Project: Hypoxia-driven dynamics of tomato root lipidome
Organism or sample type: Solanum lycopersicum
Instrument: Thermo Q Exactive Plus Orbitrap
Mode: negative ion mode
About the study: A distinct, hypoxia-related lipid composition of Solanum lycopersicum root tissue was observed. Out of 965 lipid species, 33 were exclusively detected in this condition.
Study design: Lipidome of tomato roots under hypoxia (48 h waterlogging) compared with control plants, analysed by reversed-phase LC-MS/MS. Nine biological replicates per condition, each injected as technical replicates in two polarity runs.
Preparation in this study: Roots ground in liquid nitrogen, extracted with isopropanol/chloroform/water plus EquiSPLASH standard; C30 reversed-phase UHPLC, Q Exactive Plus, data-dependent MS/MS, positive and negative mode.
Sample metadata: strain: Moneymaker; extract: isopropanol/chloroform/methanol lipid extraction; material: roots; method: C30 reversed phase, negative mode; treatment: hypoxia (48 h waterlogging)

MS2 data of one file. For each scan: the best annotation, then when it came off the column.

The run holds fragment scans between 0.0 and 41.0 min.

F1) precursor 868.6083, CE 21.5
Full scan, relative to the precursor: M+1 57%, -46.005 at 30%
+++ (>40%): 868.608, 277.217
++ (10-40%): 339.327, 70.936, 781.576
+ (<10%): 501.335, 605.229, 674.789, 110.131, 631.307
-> The ion is C48H87NO10P-. Likely class: Glycerophospholipids. (p = 0.99). Eluted at 19.4 min.
Peak assignments: m/z 277.217 C18H29O2- | m/z 339.327 C22H43O2- | m/z 501.335 C27H50O6P- | m/z 781.576 C45H82O8P- (loss of C3H5NO2) | m/z 868.608 C48H87NO10P- precursor

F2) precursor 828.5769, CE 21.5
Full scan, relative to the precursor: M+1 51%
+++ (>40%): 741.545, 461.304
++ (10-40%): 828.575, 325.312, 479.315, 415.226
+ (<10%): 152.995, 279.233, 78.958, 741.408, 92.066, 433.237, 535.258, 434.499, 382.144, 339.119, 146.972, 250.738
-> Head-group and chain ions give phosphatidylserine: PS 18:2_21:0, C45H84NO10P, [M-H]-. Double-bond positions are not determined. Eluted at 18.6 min.
Peak assignments: m/z 279.233 C18H31O2- | m/z 325.312 C21H41O2- | m/z 415.226 C21H36O6P- | m/z 461.304 C24H46O6P- | m/z 479.315 C24H48O7P- | m/z 741.545 C42H78O8P- (loss of C3H5NO2) | m/z 828.575 C45H83NO10P- precursor

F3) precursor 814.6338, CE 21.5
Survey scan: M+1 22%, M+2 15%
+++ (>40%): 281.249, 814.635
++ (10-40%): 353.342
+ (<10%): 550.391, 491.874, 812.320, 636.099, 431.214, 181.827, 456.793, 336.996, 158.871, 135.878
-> Likely formula C46H90NO8P ([M-H]-, ion C46H89NO8P-). (p = 0.98). Eluted at 24.1 min.
Peak assignments: m/z 281.249 C18H33O2- | m/z 353.342 C23H45O2- | m/z 814.635 C46H89NO8P- precursor

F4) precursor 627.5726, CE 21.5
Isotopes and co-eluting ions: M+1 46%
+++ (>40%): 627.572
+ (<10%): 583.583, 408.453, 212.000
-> The ion is C42H75O3-. (p = 0.93). Eluted at 25.4 min.
Peak assignments: m/z 583.583 C41H75O- (loss of CO2) | m/z 627.572 C42H75O3- precursor

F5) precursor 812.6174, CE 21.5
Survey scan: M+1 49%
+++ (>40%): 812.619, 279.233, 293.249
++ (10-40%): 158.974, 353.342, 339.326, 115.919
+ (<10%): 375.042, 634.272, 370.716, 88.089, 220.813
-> Likely formula C46H88NO8P ([M-H]-, ion C46H87NO8P-). Likely class: Glycerophospholipids. (p = 0.97). Eluted at 22.2 min.
Peak assignments: m/z 279.233 C18H31O2- | m/z 293.249 C19H33O2- | m/z 339.326 C22H43O2- | m/z 353.342 C23H45O2- | m/z 812.619 C46H87NO8P- precursor

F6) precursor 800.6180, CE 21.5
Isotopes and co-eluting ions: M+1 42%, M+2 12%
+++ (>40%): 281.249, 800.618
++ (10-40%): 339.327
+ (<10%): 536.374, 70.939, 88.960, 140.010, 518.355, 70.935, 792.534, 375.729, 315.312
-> Level 3: PE 18:1_22:0 | C45H88NO8P | [M-H]-. Eluted at 23.0 min.
Peak assignments: m/z 281.249 C18H33O2- | m/z 339.327 C22H43O2- | m/z 800.618 C45H87NO8P- precursor

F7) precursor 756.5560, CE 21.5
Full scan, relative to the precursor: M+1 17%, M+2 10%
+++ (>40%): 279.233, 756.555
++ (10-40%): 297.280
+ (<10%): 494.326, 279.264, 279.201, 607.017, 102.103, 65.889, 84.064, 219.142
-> The ion is C42H79NO8P-. Likely class: Glycerophospholipids. (p = 1.00). Eluted at 18.0 min.
Peak assignments: m/z 279.233 C18H31O2- | m/z 297.280 C19H37O2- | m/z 494.326 C24H49NO7P- | m/z 756.555 C42H79NO8P- precursor

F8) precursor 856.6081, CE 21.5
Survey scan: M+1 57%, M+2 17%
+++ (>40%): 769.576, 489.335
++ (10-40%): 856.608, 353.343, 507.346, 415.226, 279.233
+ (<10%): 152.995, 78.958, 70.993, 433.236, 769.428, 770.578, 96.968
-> Likely formula C47H88NO10P ([M-H]-, ion C47H87NO10P-). Likely class: Glycerophospholipids. (p = 0.99). Eluted at 20.9 min.
Peak assignments: m/z 152.995 C3H6O5P- | m/z 279.233 C18H31O2- | m/z 353.343 C23H45O2- | m/z 415.226 C21H36O6P- | m/z 489.335 C26H50O6P- | m/z 507.346 C26H52O7P- | m/z 769.576 C44H82O8P- (loss of C3H5NO2) | m/z 856.608 C47H87NO10P- precursor

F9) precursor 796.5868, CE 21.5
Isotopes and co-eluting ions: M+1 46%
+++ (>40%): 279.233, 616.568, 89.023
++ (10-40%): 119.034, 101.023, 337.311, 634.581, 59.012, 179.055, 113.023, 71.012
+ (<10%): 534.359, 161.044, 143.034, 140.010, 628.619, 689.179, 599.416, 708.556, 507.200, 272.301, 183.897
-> Level 3: PE 18:2_22:1 | C45H84NO8P | [M-H]-. Chain lengths come from the fragments; sn-positions and double-bond positions are open. Eluted at 19.1 min.
Peak assignments: m/z 279.233 C18H31O2- | m/z 337.311 C22H41O2- | m/z 616.568 C40H74NO3-
